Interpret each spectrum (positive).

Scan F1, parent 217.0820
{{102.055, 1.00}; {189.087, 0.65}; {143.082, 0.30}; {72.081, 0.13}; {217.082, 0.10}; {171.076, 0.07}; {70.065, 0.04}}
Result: Peaks explained: 189.087 C7H13N2O4+, 143.082 C6H11N2O2+, 102.055 C4H8NO2+. C8H13N2O5+; most likely C8H12N2O5 as [M+H]+. No structure assigned. Class: Carboxylic acids and derivatives. Confidence 0.86. It comes off at 136 s.
Ranked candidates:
2-[4-(carboxymethyl)-3-oxopiperazin-1-yl]acetic acid, O=C(O)CN1CCN(CC(=O)O)C(=O)C1 as [M+H]+: 22%
Ethylenediaminetriacetic acid, O=C(O)CNCCN(CC(=O)O)CC(=O)O as [M+H-H2O]+: 11%
other: 67%

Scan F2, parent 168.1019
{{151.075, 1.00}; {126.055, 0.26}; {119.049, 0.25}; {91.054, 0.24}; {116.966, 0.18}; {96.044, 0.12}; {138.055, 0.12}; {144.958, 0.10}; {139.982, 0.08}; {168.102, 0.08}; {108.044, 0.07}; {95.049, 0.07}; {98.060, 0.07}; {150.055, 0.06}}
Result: Peaks explained: 151.075 C9H11O2+, 126.055 C6H8NO2+, 119.049 C8H7O+. C9H14NO2+; most likely C9H13NO2 as [M+H]+. No structure assigned. Class: Phenols. Confidence 0.94. It comes off at 139 s.
Ranked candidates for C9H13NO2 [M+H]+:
5-(2-Aminoethyl)-2-methoxyphenol, COc1ccc(CCN)cc1O: 44%
3-methoxytyramine, COc1cc(CCN)ccc1O: 6%
other: 50%

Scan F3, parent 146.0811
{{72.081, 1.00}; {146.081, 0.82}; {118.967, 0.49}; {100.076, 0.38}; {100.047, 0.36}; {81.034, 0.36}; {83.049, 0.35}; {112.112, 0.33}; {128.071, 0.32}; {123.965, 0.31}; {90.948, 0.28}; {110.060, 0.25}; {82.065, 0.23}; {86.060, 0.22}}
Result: Peaks explained: 128.071 C6H10NO2+, 110.060 C6H8NO+, 100.076 C5H10NO+, 83.049 C5H7O+, 81.034 C5H5O+, 72.081 C4H10N+. Ion formula C6H12NO3+; adduct and structure open. Confidence 0.93. It comes off at 145 s.

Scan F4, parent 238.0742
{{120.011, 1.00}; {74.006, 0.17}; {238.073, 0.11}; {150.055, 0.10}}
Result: Peaks explained: 120.011 C3H6NO2S+, 74.006 C2H4NS+. C8H16NO5S+; most likely C8H15NO5S as [M+H]+. No structure assigned. Class: Carboxylic acids and derivatives. Confidence 0.98. It comes off at 148 s.
Ranked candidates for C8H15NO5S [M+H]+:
CC(C(=O)O)C(O)CSCC(N)C(=O)O (in silico): 7%
CC(O)C(C)(SCC(N)C(=O)O)C(=O)O (in silico): 5%
other: 88%

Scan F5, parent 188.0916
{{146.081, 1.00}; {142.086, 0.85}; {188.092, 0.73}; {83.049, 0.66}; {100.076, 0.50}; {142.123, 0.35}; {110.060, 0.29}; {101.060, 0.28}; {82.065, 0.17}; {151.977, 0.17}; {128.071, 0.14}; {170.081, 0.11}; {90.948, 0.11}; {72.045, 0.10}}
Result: Peaks explained: 146.081 C6H12NO3+, 142.086 C7H12NO2+. C8H14NO4+; most likely C8H13NO4 as [M+H]+. No structure assigned. Confidence 0.81. It comes off at 154 s.

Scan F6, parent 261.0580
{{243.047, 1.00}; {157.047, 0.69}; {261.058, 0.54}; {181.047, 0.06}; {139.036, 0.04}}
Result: Fragment formulas: 243.047 C8H12NaO7+, 157.047 C5H10NaO4+. C8H14NaO8+; most likely C8H14O8 as [M+Na]+. No structure assigned. Confidence 0.99. It comes off at 158 s.
Ranked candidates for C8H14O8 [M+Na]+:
3-Deoxy-manno-oct-2-ulosonic acid, O=C(O)C1(O)CC(O)C(O)C(C(O)CO)O1: 29%
O=C(O)C1(O)CC(O)C(C(O)C(O)CO)O1: 4%
CC(O)C(O)C(O)C(O)C(O)C(=O)C(=O)O (in silico): 3%
other: 64%

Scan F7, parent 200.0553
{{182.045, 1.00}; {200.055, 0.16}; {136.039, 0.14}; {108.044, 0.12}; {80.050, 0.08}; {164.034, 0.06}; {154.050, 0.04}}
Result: Fragment formulas: 182.045 C8H8NO4+, 136.039 C7H6NO2+. C8H10NO5+; most likely C8H9NO5 as [M+H]+. No structure assigned. Confidence 0.97. It comes off at 170 s.
Ranked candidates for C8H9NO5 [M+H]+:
3-hydroxy-4,5-bis(hydroxymethyl)pyridine-2-carboxylic acid, O=C(O)c1ncc(CO)c(CO)c1O: 14%
other: 86%

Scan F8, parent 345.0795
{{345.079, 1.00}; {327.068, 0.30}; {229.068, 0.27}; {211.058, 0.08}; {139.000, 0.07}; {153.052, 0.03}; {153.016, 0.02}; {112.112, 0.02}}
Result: Assigned ions: 327.068 C12H16NaO9+, 229.068 C8H14NaO6+, 211.058 C8H12NaO5+. C12H18NaO10+; most likely C12H18O10 as [M+Na]+. No structure assigned. Confidence 0.98. It comes off at 173 s.
Ranked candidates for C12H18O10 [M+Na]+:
Lepidimoic acid, CC1OC(O)C(OC2OC(C(=O)O)=CC(O)C2O)C(O)C1O: 37%
CC(O)C(O)C(O)C(C=O)OC1OC(C(=O)O)=CC(O)C1O: 14%
CC(O)C1OC(O)C(OC2OC(C(=O)O)=CC(O)C2O)C1O: 4%
other: 45%

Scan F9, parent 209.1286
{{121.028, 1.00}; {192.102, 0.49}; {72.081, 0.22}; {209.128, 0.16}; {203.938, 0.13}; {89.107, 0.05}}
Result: Assigned ions: 192.102 C11H14NO2+, 121.028 C7H5O2+. Ion formula C11H17N2O2+; adduct and structure open. Class: Benzene and substituted derivatives. Confidence 1.00. It comes off at 174 s.

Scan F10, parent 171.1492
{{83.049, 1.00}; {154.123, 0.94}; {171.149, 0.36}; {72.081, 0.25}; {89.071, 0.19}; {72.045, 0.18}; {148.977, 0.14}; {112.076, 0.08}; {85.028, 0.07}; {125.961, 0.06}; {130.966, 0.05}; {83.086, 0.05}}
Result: Fragment formulas: 154.123 C9H16NO+, 112.076 C6H10NO+, 89.071 C3H9N2O+, 83.049 C5H7O+, 72.081 C4H10N+, 72.045 C3H6NO+. C9H19N2O+; most likely C9H18N2O as [M+H]+. No structure assigned. Confidence 0.99. It comes off at 177 s.
Ranked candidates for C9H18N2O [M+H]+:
N-(4-aminobutyl)-3-methylbut-2-enamide, CC(C)=CC(=O)NCCCCN: 36%
N-(4-aminobutyl)-2-methylbut-2-enamide, CC=C(C)C(=O)NCCCCN: 12%
other: 52%

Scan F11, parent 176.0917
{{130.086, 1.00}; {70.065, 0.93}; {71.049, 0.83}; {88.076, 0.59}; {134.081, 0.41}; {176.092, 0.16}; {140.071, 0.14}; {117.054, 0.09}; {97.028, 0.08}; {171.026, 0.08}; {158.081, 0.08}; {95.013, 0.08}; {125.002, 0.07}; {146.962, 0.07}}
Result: Main product ions: 130.086 C6H12NO2+, 88.076 C4H10NO+, 71.049 C4H7O+, 70.065 C4H8N+. C7H14NO4+; most likely C7H13NO4 as [M+H]+. No structure assigned. Confidence 0.97. It comes off at 188 s.
Ranked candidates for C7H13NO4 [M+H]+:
5-acetamido-2-hydroxypentanoic acid, CC(=O)NCCCC(O)C(=O)O: 11%
2-acetamido-5-hydroxypentanoic acid, CC(=O)NC(CCCO)C(=O)O (in silico): 7%
other: 82%

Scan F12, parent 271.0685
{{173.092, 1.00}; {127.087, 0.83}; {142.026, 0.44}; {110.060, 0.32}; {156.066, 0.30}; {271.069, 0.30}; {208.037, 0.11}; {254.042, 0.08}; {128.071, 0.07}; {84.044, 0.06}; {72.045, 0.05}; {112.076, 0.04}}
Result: Peaks explained: 173.092 C7H13N2O3+, 127.087 C6H11N2O+, 110.060 C6H8NO+. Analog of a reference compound (O=C(O)CCC(NCCOP(=O)(O)O)C(=O)O); mass difference -0.9840, +HN -O. Formula C7H15N2O7P, [M+H]+. Treat the relationship as a lead only. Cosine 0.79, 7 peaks. It comes off at 197 s.

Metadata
Sample origin: Solanum lycopersicum
Instrument: Q Exactive
Material: Seedling
Method: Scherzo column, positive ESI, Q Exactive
Time: 1 days post planting
Extract: methanol-water (1:1)
Project: Tomato Endophyte Positive Mode
